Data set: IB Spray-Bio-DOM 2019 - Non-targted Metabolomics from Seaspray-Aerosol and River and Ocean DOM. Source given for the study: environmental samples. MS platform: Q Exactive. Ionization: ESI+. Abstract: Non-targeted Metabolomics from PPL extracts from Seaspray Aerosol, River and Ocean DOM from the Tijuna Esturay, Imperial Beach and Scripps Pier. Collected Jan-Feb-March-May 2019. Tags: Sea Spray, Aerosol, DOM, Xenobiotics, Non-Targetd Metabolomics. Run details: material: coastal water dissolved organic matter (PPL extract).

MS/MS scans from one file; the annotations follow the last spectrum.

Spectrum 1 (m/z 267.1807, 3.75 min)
79.0546: 6 = C6H7+ (loss of C6H20O6)
81.0702: 53 = C6H9+ (loss of C6H18O6)
83.0858: 11 = C6H11+ (loss of C6H16O6)
87.0443: 32 = C4H7O2+ (loss of C8H20O4)
89.0599: 48 = C4H9O2+ (loss of C8H18O4)
99.0806: 100 = C6H11O+ (loss of C6H16O5)
107.0704: 14 = C4H11O3+ (loss of C8H16O3)
117.0548: 6 = C5H9O3+ (loss of C7H18O3)
131.1069: 10 = C7H15O2+ (loss of C5H12O4)
143.1070: 73 = C8H15O2+ (loss of C4H12O4)
161.1176: 10 = C8H17O3+ (loss of C4H10O3)
187.1332: 12 = C10H19O3+ (loss of C2H8O3)
249.1696: 8 = C12H25O5+ (loss of H2O)
267.1792: 26 = precursor
Spectrum 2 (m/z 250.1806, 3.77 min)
88.0395: 5 = C3H6NO2+ (loss of C12H18)
91.0544: 57 = C7H7+ (loss of C8H17NO2)
130.0502: 3
158.1179: 25 = C8H16NO2+ (loss of C7H8)
190.0843: 2
204.0653: 2
204.1015: 2
204.1383: 2
214.1594: 19 = C15H20N+ (loss of 2 H2O)
232.0593: 2
232.0960: 5
232.1333: 5
232.1700: 10 = C15H22NO+ (loss of H2O)
250.1808: 100 = precursor
Spectrum 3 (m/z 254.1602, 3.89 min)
103.0755: 53 = C5H11O2+ (loss of C5H13NO4)
117.0548: 100 = C5H9O3+ (loss of C5H15NO3)
161.0811: 2
237.1338: 11 = C10H21O6+ (loss of NH3)
Spectrum 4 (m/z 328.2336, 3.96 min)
85.0287: 8 = C4H5O2+
87.0443: 5 = C4H7O2+
89.0599: 100 = C4H9O2+
101.0600: 4
103.0755: 13 = C5H11O2+
107.0705: 3
117.0549: 7 = C5H9O3+
133.0862: 42
147.1018: 15 = C7H15O3+ (loss of C7H19NO4)
177.1125: 20 = C8H17O4+ (loss of C6H17NO3)
191.1282: 4
195.1230: 10 = C8H19O5+ (loss of C6H15NO2)
253.1649: 4
311.2069: 23 = C14H31O7+ (loss of NH3)
Spectrum 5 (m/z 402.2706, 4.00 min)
87.0443: 11 = C4H7O2+
89.0599: 100 = C4H9O2+
103.0756: 4
131.0705: 5 = C6H11O3+
133.0862: 69
147.1018: 4 = C7H15O3+
175.0972: 3
177.1126: 17 = C8H17O4+
221.1386: 3
239.1499: 3
283.1760: 3
327.2019: 4 = C14H31O8+ (loss of C3H9NO)
385.2443: 12 = C17H37O9+ (loss of NH3)
Spectrum 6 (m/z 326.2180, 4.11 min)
85.0287: 3
87.0444: 11 = C4H7O2+
89.0600: 7 = C4H9O2+
101.0600: 100 = C5H9O2+
103.0392: 5
103.0756: 43 = C5H11O2+
133.0862: 3
145.0863: 5 = C7H13O3+ (loss of C7H19NO4)
147.0827: 2
147.1019: 14 = C7H15O3+ (loss of C7H17NO4)
209.1392: 6
262.0868: 7
294.1129: 4
309.1917: 5
Spectrum 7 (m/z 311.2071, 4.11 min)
81.0702: 29 = C6H9+
83.0859: 7 = C6H11+
87.0443: 33 = C4H7O2+
89.0600: 93 = C4H9O2+
99.0807: 100 = C6H11O+
103.0756: 29 = C5H11O2+
107.0705: 20 = C4H11O3+
133.0862: 20
143.1070: 15 = C8H15O2+ (loss of C6H16O5)
147.1019: 9 = C7H15O3+ (loss of C7H16O4)
151.0968: 6 = C6H15O4+ (loss of C8H16O3)
187.1333: 30
205.1438: 5 = C10H21O4+ (loss of C4H10O3)
311.2037: 21 = precursor
Spectrum 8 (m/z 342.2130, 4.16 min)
87.0443: 36 = C4H7O2+
89.0599: 26 = C4H9O2+
99.0443: 100 = C5H7O2+
103.0392: 20 = C4H7O3+
105.0337: 4 = C7H5O+
117.0548: 21 = C5H9O3+
131.0705: 18 = C6H11O3+
133.0861: 15
161.0813: 5 = C7H13O4+ (loss of C7H19NO4)
175.0971: 4
177.1125: 3
205.1074: 3
293.1605: 3
325.1866: 12 = C14H29O8+ (loss of NH3)
Spectrum 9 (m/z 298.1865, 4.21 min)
103.0754: 43 = C5H11O2+ (loss of C7H17NO5)
117.0547: 100 = C5H9O3+ (loss of C7H19NO4)
147.1017: 16 = C7H15O3+ (loss of C5H13NO4)
161.0810: 6 = C7H13O4+ (loss of C5H15NO3)
281.1601: 4 = C12H25O7+ (loss of NH3)
298.1858: 2 = precursor
Spectrum 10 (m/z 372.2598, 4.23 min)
87.0443: 8 = C4H7O2+
89.0599: 100 = C4H9O2+
103.0755: 8 = C5H11O2+
107.0705: 3
117.0549: 8 = C5H9O3+
131.0705: 3
133.0861: 88
147.1017: 9 = C7H15O3+
177.1124: 12 = C8H17O4+ (loss of C8H21NO4)
191.1281: 4
221.1387: 4
239.1495: 9 = C10H23O6+ (loss of C6H15NO2)
297.1914: 4 = C13H29O7+ (loss of C3H9NO)
355.2335: 15 = C16H35O8+ (loss of NH3)
Spectrum 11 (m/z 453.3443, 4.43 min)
96.0809: 12 = C6H10N+
113.1076: 7 = C6H13N2+
114.0916: 32 = C6H12NO+
208.1817: 3
209.1653: 39 = C12H21N2O+
226.1920: 11 = C12H24N3O+
227.1759: 5 = C12H23N2O2+
228.1601: 10 = C12H22NO3+
321.2654: 2
322.2496: 37 = C18H32N3O2+ (loss of C6H13NO2)
339.2765: 4 = C18H35N4O2+ (loss of C6H10O2)
340.2603: 5 = C18H34N3O3+ (loss of C6H11NO)
435.3339: 70 = C24H43N4O3+ (loss of H2O)
453.3445: 100 = precursor
Spectrum 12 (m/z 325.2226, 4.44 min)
75.0444: 67 = C3H7O2+
89.0599: 52 = C4H9O2+
97.0651: 18 = C6H9O+
103.0756: 34 = C5H11O2+
113.0599: 20 = C6H9O2+
115.0756: 53 = C6H11O2+
117.0913: 20 = C6H13O2+
133.0862: 100
147.1019: 19 = C7H15O3+ (loss of C8H18O4)
164.0710: 51
173.1177: 21 = C9H17O3+ (loss of C6H16O4)
182.0817: 30
191.1282: 21 = C9H19O4+ (loss of C6H14O3)
261.1126: 17
Spectrum 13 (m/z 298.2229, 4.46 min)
87.0443: 4
89.0599: 6 = C4H9O2+
103.0756: 100 = C5H11O2+ (loss of C8H21NO4)
117.0548: 15 = C5H9O3+ (loss of C8H23NO3)
117.0912: 10 = C6H13O2+ (loss of C7H19NO4)
128.0709: 4
133.0862: 4
147.1019: 100 = C7H15O3+ (loss of C6H17NO3)
161.1176: 3
165.1125: 14 = C7H17O4+ (loss of C6H15NO2)
205.1438: 5 = C10H21O4+ (loss of C3H11NO2)
223.1548: 3
234.1126: 5
281.1964: 26 = C13H29O6+ (loss of NH3)
Spectrum 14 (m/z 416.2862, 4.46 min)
87.0443: 10 = C4H7O2+
89.0599: 100 = C4H9O2+
101.0599: 2
103.0756: 7 = C5H11O2+
107.0704: 2
117.0549: 13 = C5H9O3+
131.0705: 3
133.0862: 60
147.1018: 8 = C7H15O3+
177.1125: 20 = C8H17O4+
191.1280: 4
283.1758: 7 = C12H27O7+ (loss of C6H15NO2)
341.2177: 3
399.2606: 9 = C18H39O9+ (loss of NH3)
Spectrum 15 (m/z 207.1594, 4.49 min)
105.0700: 9 = C8H9+ (loss of C2H14O4)
117.0548: 20
117.0911: 24 = C6H13O2+ (loss of C4H10O2)
119.0857: 11 = C9H11+ (loss of CH12O4)
131.1068: 100 = C7H15O2+ (loss of C3H8O2)
133.1013: 9
147.0807: 12
147.1169: 7
149.0236: 11
149.0963: 7
161.0961: 12
179.1066: 10
189.0547: 18
189.0904: 9
Spectrum 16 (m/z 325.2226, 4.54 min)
75.0444: 11 = C3H7O2+
87.0443: 6 = C4H7O2+
89.0599: 82 = C4H9O2+
97.0649: 3
103.0755: 15 = C5H11O2+
115.0756: 7 = C6H11O2+
117.0548: 23 = C5H9O3+
117.0912: 7 = C6H13O2+
126.0915: 12
133.0862: 100
147.1019: 4 = C7H15O3+ (loss of C8H18O4)
191.1280: 9 = C9H19O4+ (loss of C6H14O3)
261.1123: 4
307.1194: 4
Spectrum 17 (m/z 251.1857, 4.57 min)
99.0806: 6 = C6H11O+ (loss of C6H16O4)
115.0756: 5 = C6H11O2+ (loss of C6H16O3)
117.0912: 100 = C6H13O2+ (loss of C6H14O3)
135.1018: 3
175.1332: 13 = C9H19O3+ (loss of C3H8O2)
233.1757: 2
251.1861: 17 = precursor
Spectrum 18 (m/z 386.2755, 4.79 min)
87.0443: 5 = C4H7O2+
89.0599: 100 = C4H9O2+
103.0755: 4
107.0705: 2
131.0705: 4 = C6H11O3+
133.0862: 28
147.1018: 4
177.1125: 37 = C8H17O4+
195.1230: 3
235.1545: 7
369.2490: 7 = C17H37O8+ (loss of NH3)
Spectrum 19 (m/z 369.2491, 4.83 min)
83.0495: 100 = C5H7O+
87.0443: 25 = C4H7O2+
89.0599: 82 = C4H9O2+
101.0599: 22 = C5H9O2+
103.0756: 31 = C5H11O2+
115.0756: 13 = C6H11O2+
117.0549: 72 = C5H9O3+
127.0756: 31 = C7H11O2+
129.0913: 15 = C7H13O2+
133.0862: 22
141.0913: 25 = C8H13O2+
159.1020: 15 = C8H15O3+
177.1127: 24 = C8H17O4+ (loss of C9H20O4)
238.1078: 11
Spectrum 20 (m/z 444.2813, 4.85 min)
87.0443: 62 = C4H7O2+
89.0600: 37 = C4H9O2+
99.0442: 8 = C5H7O2+
103.0392: 7 = C4H7O3+
113.0599: 10 = C6H9O2+
117.0549: 100 = C5H9O3+
127.0757: 12 = C7H11O2+
129.0549: 6 = C6H9O3+
131.0706: 12 = C6H11O3+
133.0862: 28
161.0813: 13 = C7H13O4+
177.1128: 6 = C8H17O4+
182.1907: 42 = C12H24N+
444.2786: 8 = precursor

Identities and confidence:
1 (267.1807): Composition C12H27O6+; not identified further. Class: Organooxygen compounds.
2 (250.1806): C15H24NO2+; most likely C15H23NO2 as [M+H]+. No structure assigned. Estimated probability 0.91.
Ranked candidates for C15H23NO2 [M+H]+: 0.34 6-(1-phenylpropan-2-ylamino)hexanoic acid, CC(Cc1ccccc1)NCCCCCC(=O)O; 0.08 6-[benzyl(ethyl)amino]hexanoic acid, CCN(CCCCCC(=O)O)Cc1ccccc1; 0.58 other
3 (254.1602): Composition C10H24NO6+; not identified further. Class: Carboxylic acids and derivatives.
4 (328.2336): C14H34NO7+; most likely C14H30O7 as [M+NH4]+. No structure assigned. Class: Organooxygen compounds. Estimated probability 0.99.
Ranked candidates for C14H30O7 [M+NH4]+: 0.10 OCCCOCCOCCOCCOCCOCCCO; 0.05 OCCCOCCCOCCOCCOCCOCCO (in silico); 0.04 CC(O)COC(C)COCCOCCOCCOCCO (in silico); 0.81 other
5 (402.2706): C17H40NO9+; most likely C17H36O9 as [M+NH4]+. No structure assigned. Class: Organooxygen compounds.
6 (326.2180): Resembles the [M+NH4]+ spectrum of 2,5,8,11,14,17-Hexaoxaoctadecane (COCCOCCOCCOCCOCCOC, m/z 284.2068); the precursor differs by +C2H2O. Likely C14H28O7, observed as [M+NH4]+. The formula is firmer than the structure.
7 (311.2071): C14H31O7+; most likely C14H30O7 as [M+H]+. No structure assigned.
8 (342.2130): C14H32NO8+; most likely C14H28O8 as [M+NH4]+. No structure assigned. Estimated probability 0.99.
Ranked candidates for C14H28O8 [M+NH4]+: 0.23 COC(=O)CCOCCOCCOCCOCCOCCO; 0.77 other
9 (298.1865): C12H28NO7+; most likely C12H24O7 as [M+NH4]+. No structure assigned. Class: Carboxylic acids and derivatives.
Ranked candidates for C12H24O7 [M+NH4]+: 0.43 COCCOCCOCCOCCOCC(=O)OC; 0.25 COCCOCCOCCOCCOC(=O)COC; 0.32 other
10 (372.2598): C16H38NO8+; most likely C16H34O8 as [M+NH4]+. No structure assigned. Class: Organooxygen compounds.
11 (453.3443): Composition C24H45N4O4+; not identified further. Class: Lactams.
12 (325.2226): C15H33O7+; most likely C15H32O7 as [M+H]+. No structure assigned.
13 (298.2229): C13H32NO6+; most likely C13H28O6 as [M+NH4]+. No structure assigned. Class: Organooxygen compounds. Estimated probability 0.99.
14 (416.2862): C18H42NO9+; most likely C18H38O9 as [M+NH4]+. No structure assigned. Class: Organooxygen compounds. Estimated probability 0.98.
Ranked candidates for C18H38O9 [M+NH4]+: 0.13 CC(O)COC(C)COCCOCCOCCOCCOCCOCCO (in silico); 0.05 COCCOCCOCCOCCOCCOCCOCCOCCCO; 0.05 COCCOCCOCCOCCOCCOCCOCCOCCOC; 0.03 CC(CO)OCC(C)OCCOCCOCCOCCOCCOCCO (in silico); 0.74 other
15 (207.1594): C10H23O4+; most likely C10H22O4 as [M+H]+. No structure assigned. Class: Organooxygen compounds. Estimated probability 0.95.
16 (325.2226): C15H33O7+; most likely C15H32O7 as [M+H]+. No structure assigned. Estimated probability 0.91.
17 (251.1857): Composition C12H27O5+; not identified further. Class: Organooxygen compounds.
18 (386.2755): C17H40NO8+; most likely C17H36O8 as [M+NH4]+. No structure assigned. Class: Organooxygen compounds.
Ranked candidates for C17H36O8 [M+NH4]+: 0.07 CC(O)COC(C)COC(C)COCCOCCOCCOCCO (in silico); 0.06 CC(CO)OCC(C)OCC(C)OCCOCCOCCOCCO (in silico); 0.87 other
19 (369.2491): Composition C17H37O8+; not identified further. This ion alone may not settle the call. Estimated probability 0.91.
20 (444.2813): Composition C19H42NO10+; not identified further. Estimated probability 0.96.
